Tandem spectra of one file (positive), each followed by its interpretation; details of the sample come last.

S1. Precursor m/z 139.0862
81.0347   9.6 = C5H5O+
82.0644   7.3 = C5H8N+
93.0493   14.7
95.0624   5.1
108.0682   13.0
109.0753   8.2 = C6H9N2+
110.0766   13.3
116.9670   15.3
117.9616   5.6
121.0744   87.8 = C7H9N2+
126.9714   13.8
131.9733   11.6
139.0876   100.0 = precursor
Result: C7H11N2O+; most likely C7H10N2O as [M+H]+. No structure assigned. RT = 11.0 min.
Chance of each structure for C7H10N2O [M+H]+: 0.14 2-hydroxy-1-methyl-3,4-dihydro-2H-pyridine-5-carbonitrile, CN1C=C(C#N)CCC1O; 0.05 2-(pyridin-2-ylamino)ethanol, OCCNc1ccccn1; 0.05 (5-ethenyl-1-methylimidazol-2-yl)methanol, C=Cc1cnc(CO)n1C; 0.03 2-(5-methylpyrimidin-2-yl)ethanol, Cc1cnc(CCO)nc1; 0.73 not listed

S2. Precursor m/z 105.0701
77.0391   10.8 = C6H5+
79.0540   11.4 = C6H7+
97.0099   5.5
103.0494   5.5
105.0696   100.0 = precursor
Result: Ion formula C8H9+; adduct and structure open. RT = 11.1 min.
Chance of each structure for C8H10O [M+H-H2O]+: 0.07 3-methylbenzyl alcohol, Cc1cccc(CO)c1; 0.07 2-Methylbenzyl alcohol, Cc1ccccc1CO; 0.05 4-Methylbenzyl alcohol, Cc1ccc(CO)cc1; 0.05 1-Phenylethanol, CC(O)c1ccccc1; 0.76 not listed

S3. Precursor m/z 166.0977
84.0426   6.7 = C4H6NO+
106.0672   6.4
107.0612   15.9 = C6H7N2+
115.9650   7.0
120.0810   6.7
121.0752   7.9 = C7H9N2+
123.0907   12.5 = C7H11N2+
124.0610   6.1
124.0864   89.0 = C6H10N3+
125.0842   17.4
138.0559   4.6
147.0806   4.9
148.0888   8.2
166.0973   100.0 = precursor
Result: C8H12N3O+; most likely C8H11N3O as [M+H]+. No structure assigned. RT = 9.9 min

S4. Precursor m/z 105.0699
79.0537   23.5 = C6H7+
103.0478   5.6
105.0699   100.0 = precursor
Result: Ion formula C8H9+; adduct and structure open. RT = 11.7 min

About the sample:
Source given for the study: Escherichia coli
Acquired on: maXis 4G
Material: culture supernatant
Extract: solid-phase extraction, methanol eluate
Medium: tryptic soy broth
Project: AMG Bloom Attack
